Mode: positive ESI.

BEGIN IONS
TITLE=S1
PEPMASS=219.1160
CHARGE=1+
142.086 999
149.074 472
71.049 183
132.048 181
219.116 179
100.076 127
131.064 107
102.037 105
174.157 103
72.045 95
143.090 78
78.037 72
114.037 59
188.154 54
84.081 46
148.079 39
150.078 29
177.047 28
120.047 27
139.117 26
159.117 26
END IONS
Likely formula C9H18N2O2S ([M+H]+, ion C9H19N2O2S+). Class: Carboxylic acids and derivatives. Estimated probability 0.96. RT 2.9 min.
Peak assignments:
m/z 71.049 C4H7O+
m/z 72.045 C3H6NO+
m/z 78.037 C2H8NS+
m/z 84.081 C5H10N+
m/z 100.076 C5H10NO+
m/z 102.037 C4H8NS+
m/z 114.037 C5H8NS+
m/z 131.064 C5H11N2S+ (C4H8O2 lost)
m/z 132.048 C5H10NOS+ (C4H9NO lost)
m/z 142.086 C7H12NO2+ (C2H7NS lost)
m/z 149.074 C5H13N2OS+ (C4H6O lost)
m/z 219.116 C9H19N2O2S+ precursor
Possible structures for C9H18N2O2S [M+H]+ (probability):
16% CC(C)C(=O)NCCC(=O)NCCS (in silico)
8% N-[3-oxo-3-(2-sulfanylethylamino)propyl]butanamide, CCCC(=O)NCCC(=O)NCCS
76% none of these

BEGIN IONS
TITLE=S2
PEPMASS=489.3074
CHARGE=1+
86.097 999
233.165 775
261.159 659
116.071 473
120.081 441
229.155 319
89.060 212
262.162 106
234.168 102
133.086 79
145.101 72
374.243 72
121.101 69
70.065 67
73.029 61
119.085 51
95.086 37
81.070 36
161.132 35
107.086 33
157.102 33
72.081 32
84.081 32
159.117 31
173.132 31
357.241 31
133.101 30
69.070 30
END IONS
Likely formula C26H40N4O5 ([M+H]+, ion C26H41N4O5+). Class: Polypeptides. Estimated probability 0.96. RT 3.3 min.
Peak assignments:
m/z 70.065 C4H8N+
m/z 73.029 C3H5O2+
m/z 86.097 C5H12N+
m/z 116.071 C5H10NO2+
m/z 119.085 C9H11+
m/z 120.081 C8H10N+
m/z 145.101 C11H13+
m/z 229.155 C11H21N2O3+
m/z 233.165 C14H21N2O+
m/z 261.159 C15H21N2O2+
m/z 374.243 C21H32N3O3+
Possible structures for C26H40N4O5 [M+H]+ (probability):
9% CCC(C)C(N)C(=O)NC(Cc1ccccc1)C(=O)NC(C(=O)N1CCCC1C(=O)O)C(C)CC (in silico)
3% CCC(C)C(N)C(=O)NC(Cc1ccccc1)C(=O)NC(CC(C)C)C(=O)N1CCCC1C(=O)O (in silico)
3% CCC(C)C(NC(=O)C(Cc1ccccc1)NC(=O)C(N)CC(C)C)C(=O)N1CCCC1C(=O)O (in silico)
85% none of these

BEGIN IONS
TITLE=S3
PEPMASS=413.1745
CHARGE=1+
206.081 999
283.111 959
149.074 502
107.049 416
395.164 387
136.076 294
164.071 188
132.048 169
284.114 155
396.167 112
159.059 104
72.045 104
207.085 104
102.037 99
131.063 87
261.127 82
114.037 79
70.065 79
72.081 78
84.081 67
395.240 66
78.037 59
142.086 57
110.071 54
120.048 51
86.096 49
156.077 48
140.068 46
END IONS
Likely formula C19H28N2O6S ([M+H]+, ion C19H29N2O6S+). Class: Carboxylic acids and derivatives. Estimated probability 0.98. RT 2.7 min.
Peak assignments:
m/z 70.065 C4H8N+
m/z 72.045 C3H6NO+
m/z 72.081 C4H10N+
m/z 78.037 C2H8NS+
m/z 84.081 C5H10N+
m/z 86.096 C5H12N+
m/z 102.037 C4H8NS+
m/z 107.049 C7H7O+
m/z 114.037 C5H8NS+
m/z 120.048 C4H10NOS+
m/z 131.063 C5H11N2S+
m/z 132.048 C5H10NOS+
m/z 136.076 C8H10NO+
m/z 142.086 C7H12NO2+
m/z 149.074 C5H13N2OS+
m/z 159.059 C6H11N2OS+
m/z 164.071 C9H10NO2+
m/z 206.081 C11H12NO3+
m/z 261.127 C11H21N2O3S+
m/z 283.111 C13H19N2O3S+
m/z 395.164 C19H27N2O5S+ (H2O lost)
Possible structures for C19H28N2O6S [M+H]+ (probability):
18% CC(C)(CO)C(O)C(=O)NCCC(=O)NCCSC(=O)Cc1ccc(O)cc1 (in silico)
82% none of these

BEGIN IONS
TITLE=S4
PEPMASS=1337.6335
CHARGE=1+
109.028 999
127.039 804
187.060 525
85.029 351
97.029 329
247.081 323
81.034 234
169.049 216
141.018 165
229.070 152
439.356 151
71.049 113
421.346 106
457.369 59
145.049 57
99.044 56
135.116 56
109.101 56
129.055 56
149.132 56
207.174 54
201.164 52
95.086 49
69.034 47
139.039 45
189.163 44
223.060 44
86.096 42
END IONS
Likely formula C63H100O30 ([M+H]+, ion C63H101O30+). Estimated probability 0.91. RT 3.4 min.
Peak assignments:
m/z 69.034 C4H5O+
m/z 71.049 C4H7O+
m/z 81.034 C5H5O+
m/z 85.029 C4H5O2+
m/z 95.086 C7H11+
m/z 97.029 C5H5O2+
m/z 99.044 C5H7O2+
m/z 109.028 C6H5O2+
m/z 109.101 C8H13+
m/z 127.039 C6H7O3+
m/z 129.055 C6H9O3+
m/z 135.116 C10H15+
m/z 139.039 C7H7O3+
m/z 141.018 C6H5O4+
m/z 145.049 C6H9O4+
m/z 149.132 C11H17+
m/z 169.049 C8H9O4+
m/z 187.060 C8H11O5+
m/z 189.163 C14H21+
m/z 201.164 C15H21+
m/z 207.174 C14H23O+
m/z 223.060 C11H11O5+
m/z 229.070 C10H13O6+
m/z 247.081 C10H15O7+
m/z 421.346 C30H45O+
m/z 439.356 C30H47O2+
m/z 457.369 C30H49O3+

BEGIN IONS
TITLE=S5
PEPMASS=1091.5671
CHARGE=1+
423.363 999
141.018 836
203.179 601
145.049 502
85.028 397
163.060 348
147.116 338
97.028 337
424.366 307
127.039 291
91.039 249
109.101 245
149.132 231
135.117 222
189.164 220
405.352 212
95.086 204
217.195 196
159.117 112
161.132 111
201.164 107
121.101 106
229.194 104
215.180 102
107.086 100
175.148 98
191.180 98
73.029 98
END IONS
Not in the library, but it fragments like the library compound (CC1(C)CC2C3=CCC4C5(C)CCC(OC6OC(C(=O)O)C(O)C(O)C6OC6OC(CO)C(O)C(O)C6O)C(C)(CO)C5CCC4(C)C3(C)CCC2(C)C(OC2OCC(O)C(OC3OC(CO)C(O)C(O)C3O)C2O)C1O) offset by -15.9949 = -O. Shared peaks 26, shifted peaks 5. That gives C53H86O23 ([M+H]+). The formula is firmer than the structure. RT 3.5 min.
Peak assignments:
m/z 85.028 C4H5O2+
m/z 91.039 C3H7O3+
m/z 95.086 C7H11+
m/z 97.028 C5H5O2+
m/z 109.101 C8H13+
m/z 127.039 C6H7O3+
m/z 135.117 C10H15+
m/z 141.018 C6H5O4+
m/z 145.049 C6H9O4+
m/z 147.116 C11H15+
m/z 149.132 C11H17+
m/z 159.117 C12H15+
m/z 161.132 C12H17+
m/z 163.060 C6H11O5+
m/z 175.148 C13H19+
m/z 189.164 C14H21+
m/z 191.180 C14H23+
m/z 201.164 C15H21+
m/z 203.179 C15H23+
m/z 215.180 C16H23+
m/z 405.352 C30H45+
m/z 423.363 C30H47O+

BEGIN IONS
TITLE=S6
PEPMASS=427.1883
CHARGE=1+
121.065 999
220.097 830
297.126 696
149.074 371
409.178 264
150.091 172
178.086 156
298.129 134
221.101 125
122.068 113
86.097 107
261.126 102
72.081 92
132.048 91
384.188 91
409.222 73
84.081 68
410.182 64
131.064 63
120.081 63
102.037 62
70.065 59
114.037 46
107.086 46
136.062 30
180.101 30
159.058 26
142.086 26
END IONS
Likely formula C20H30N2O6S ([M+H]+, ion C20H31N2O6S+). Class: Fatty Acyls. Estimated probability 0.93. RT 3.0 min.
Peak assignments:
m/z 70.065 C4H8N+
m/z 72.081 C4H10N+
m/z 84.081 C5H10N+
m/z 86.097 C5H12N+
m/z 102.037 C4H8NS+
m/z 107.086 C8H11+
m/z 114.037 C5H8NS+
m/z 120.081 C8H10N+
m/z 121.065 C8H9O+
m/z 131.064 C5H11N2S+
m/z 132.048 C5H10NOS+
m/z 149.074 C5H13N2OS+
m/z 150.091 C9H12NO+
m/z 178.086 C10H12NO2+
m/z 220.097 C12H14NO3+
m/z 297.126 C14H21N2O3S+
m/z 409.178 C20H29N2O5S+ (H2O lost)

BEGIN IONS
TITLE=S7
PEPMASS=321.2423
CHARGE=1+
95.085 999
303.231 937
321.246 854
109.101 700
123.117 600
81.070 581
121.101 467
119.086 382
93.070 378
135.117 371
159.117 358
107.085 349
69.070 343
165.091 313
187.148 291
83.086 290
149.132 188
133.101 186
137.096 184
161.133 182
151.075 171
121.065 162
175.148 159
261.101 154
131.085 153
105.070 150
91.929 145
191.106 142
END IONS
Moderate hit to 6-Oxocativic acid, CC1=CC(=O)C2C(C)(C)CCCC2(C)C1CCC(C)CC(=O)O; C20H32O3 as [M+H]+. The formula is firmer than the structure. Ambiguous: CC1=C(CCC(C)CC(=O)O)C2(C)CCCC(C)(C)C2C(=O)C1 fits too. Class: Lipids and lipid-like molecules > Prenol lipids. RT 3.6 min.
Peak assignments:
m/z 81.070 C6H9+
m/z 83.086 C6H11+
m/z 93.070 C7H9+
m/z 95.085 C7H11+
m/z 105.070 C8H9+
m/z 107.085 C8H11+
m/z 109.101 C8H13+
m/z 119.086 C9H11+
m/z 121.065 C8H9O+
m/z 123.117 C9H15+
m/z 131.085 C10H11+
m/z 133.101 C10H13+
m/z 135.117 C10H15+
m/z 137.096 C9H13O+
m/z 149.132 C11H17+
m/z 159.117 C12H15+
m/z 161.133 C12H17+
m/z 175.148 C13H19+
m/z 187.148 C14H19+
m/z 303.231 C20H31O2+ (H2O lost)
m/z 321.246 C20H33O3+ precursor

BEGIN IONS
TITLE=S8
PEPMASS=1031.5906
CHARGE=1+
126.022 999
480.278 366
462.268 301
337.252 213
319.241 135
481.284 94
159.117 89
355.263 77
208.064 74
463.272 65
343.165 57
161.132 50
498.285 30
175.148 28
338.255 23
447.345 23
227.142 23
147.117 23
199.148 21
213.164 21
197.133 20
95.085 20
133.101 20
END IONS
The ion is C52H91N2O14S2+. Class: Steroids and steroid derivatives. Estimated probability 1.00. RT 3.2 min.
Peak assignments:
m/z 126.022 C2H8NO3S+
m/z 159.117 C12H15+
m/z 161.132 C12H17+
m/z 208.064 C7H14NO4S+
m/z 343.165 C19H23N2O4+
m/z 355.263 C24H35O2+
Possible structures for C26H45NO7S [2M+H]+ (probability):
30% taurohyocholic acid, CC(CCC(=O)NCCS(=O)(=O)O)C1CCC2C3C(O)C(O)C4CC(O)CCC4(C)C3CCC12C
70% none of these

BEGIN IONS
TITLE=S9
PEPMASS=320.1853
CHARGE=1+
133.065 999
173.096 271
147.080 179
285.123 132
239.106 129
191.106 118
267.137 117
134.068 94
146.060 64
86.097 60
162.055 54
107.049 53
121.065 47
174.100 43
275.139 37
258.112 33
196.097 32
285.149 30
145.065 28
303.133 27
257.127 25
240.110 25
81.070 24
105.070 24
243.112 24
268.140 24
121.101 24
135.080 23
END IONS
Likely formula C18H22O4 ([M+NH4]+, ion C18H26NO4+). Estimated probability 0.99. RT 2.7 min.
Peak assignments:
m/z 107.049 C7H7O+
m/z 121.065 C8H9O+
m/z 133.065 C9H9O+
m/z 147.080 C10H11O+
m/z 162.055 C9H8NO2+
m/z 173.096 C12H13O+
m/z 191.106 C12H15O2+
m/z 239.106 C16H15O2+ (C2H11NO2 lost)
m/z 267.137 C18H19O2+ (2 H2O + NH3 lost)
Possible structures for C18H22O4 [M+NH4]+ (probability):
30% Enterodiol, OCC(Cc1cccc(O)c1)C(CO)Cc1cccc(O)c1
4% 1,6-bis(4-hydroxyphenyl)hexane-1,6-diol, Oc1ccc(C(O)CCCCC(O)c2ccc(O)cc2)cc1
66% none of these

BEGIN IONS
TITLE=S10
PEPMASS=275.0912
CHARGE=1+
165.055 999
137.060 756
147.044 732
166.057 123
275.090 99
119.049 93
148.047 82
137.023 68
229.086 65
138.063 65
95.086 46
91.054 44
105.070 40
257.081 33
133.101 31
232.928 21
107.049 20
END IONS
Likely formula C15H14O5 ([M+H]+, ion C15H15O5+). Class: Stilbenes. Estimated probability 0.97. RT 3.4 min.
Peak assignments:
m/z 91.054 C7H7+
m/z 95.086 C7H11+
m/z 119.049 C8H7O+
m/z 137.023 C7H5O3+
m/z 137.060 C8H9O2+
m/z 147.044 C9H7O2+
m/z 165.055 C9H9O3+
m/z 229.086 C14H13O3+ (CH2O2 lost)
m/z 275.090 C15H15O5+ precursor
Possible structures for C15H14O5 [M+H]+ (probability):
17% 1,2-bis(3,4-dihydroxyphenyl)propan-1-one, CC(C(=O)c1ccc(O)c(O)c1)c1ccc(O)c(O)c1
83% none of these

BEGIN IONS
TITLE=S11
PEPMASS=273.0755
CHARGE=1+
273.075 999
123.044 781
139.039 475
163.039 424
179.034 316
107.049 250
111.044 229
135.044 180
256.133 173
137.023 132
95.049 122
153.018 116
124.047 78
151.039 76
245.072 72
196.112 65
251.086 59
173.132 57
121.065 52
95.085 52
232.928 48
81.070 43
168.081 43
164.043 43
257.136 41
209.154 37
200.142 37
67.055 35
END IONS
Likely formula C15H12O5 ([M+H]+, ion C15H13O5+). Estimated probability 0.98. RT 2.7 min.
Peak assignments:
m/z 67.055 C5H7+
m/z 95.049 C6H7O+
m/z 107.049 C7H7O+
m/z 111.044 C6H7O2+
m/z 121.065 C8H9O+
m/z 123.044 C7H7O2+
m/z 135.044 C8H7O2+
m/z 137.023 C7H5O3+
m/z 139.039 C7H7O3+
m/z 151.039 C8H7O3+
m/z 153.018 C7H5O4+
m/z 163.039 C9H7O3+
m/z 179.034 C9H7O4+ (C6H6O lost)
m/z 273.075 C15H13O5+ precursor
Possible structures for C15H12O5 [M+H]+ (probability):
9% BIDD:ER0071, O=C1c2c(O)cc(O)cc2OCC1c1ccc(O)cc1
6% 6-Hydroxydihydrodaidzein, O=C1c2cc(O)c(O)cc2OCC1c1ccc(O)cc1
6% 3',4',7-trihydroxyisoflavanone, O=C1c2ccc(O)cc2OCC1c1ccc(O)c(O)c1
5% 5,7-dihydroxy-3-(4-hydroxyphenyl)-3,4-dihydrochromen-2-one, O=C1Oc2cc(O)cc(O)c2CC1c1ccc(O)cc1
3% 6,7-dihydroxy-3-(4-hydroxyphenyl)-3,4-dihydrochromen-2-one, O=C1Oc2cc(O)c(O)cc2CC1c1ccc(O)cc1
71% none of these

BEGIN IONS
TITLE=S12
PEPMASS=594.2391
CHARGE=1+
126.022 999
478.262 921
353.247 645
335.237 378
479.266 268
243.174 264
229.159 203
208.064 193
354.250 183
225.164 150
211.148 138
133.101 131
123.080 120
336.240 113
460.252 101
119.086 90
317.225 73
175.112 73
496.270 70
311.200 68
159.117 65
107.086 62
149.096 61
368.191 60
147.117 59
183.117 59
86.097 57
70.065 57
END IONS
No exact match. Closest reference: a known compound, CC(CCC(=O)NCCS(=O)(=O)O)C1CCC2C3CCC4CC(OS(=O)(=O)O)CCC4(C)C3CC(O)C12C ([M+H]+ 580.2609), shifted by +13.9793 (+O -H2). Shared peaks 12, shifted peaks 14. Likely C26H43NO10S2, observed as [M+H]+. The scaffold is a hypothesis. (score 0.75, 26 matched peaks). RT 2.9 min.
Peak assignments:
m/z 107.086 C8H11+
m/z 126.022 C2H8NO3S+
m/z 133.101 C10H13+
m/z 147.117 C11H15+
m/z 149.096 C10H13O+
m/z 159.117 C12H15+
m/z 175.112 C12H15O+
m/z 208.064 C7H14NO4S+
m/z 211.148 C16H19+
m/z 225.164 C17H21+
m/z 229.159 C16H21O+
m/z 243.174 C17H23O+
m/z 335.237 C24H31O+
m/z 353.247 C24H33O2+

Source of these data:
Organism: Mus musculus
Instrument: Q Exactive
Study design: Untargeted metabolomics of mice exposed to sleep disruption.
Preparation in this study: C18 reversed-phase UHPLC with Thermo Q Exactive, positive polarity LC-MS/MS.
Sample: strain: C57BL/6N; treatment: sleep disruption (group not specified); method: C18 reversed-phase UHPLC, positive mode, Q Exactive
Study: ONR MouseStudy
Tags: Sleep disruption
Repository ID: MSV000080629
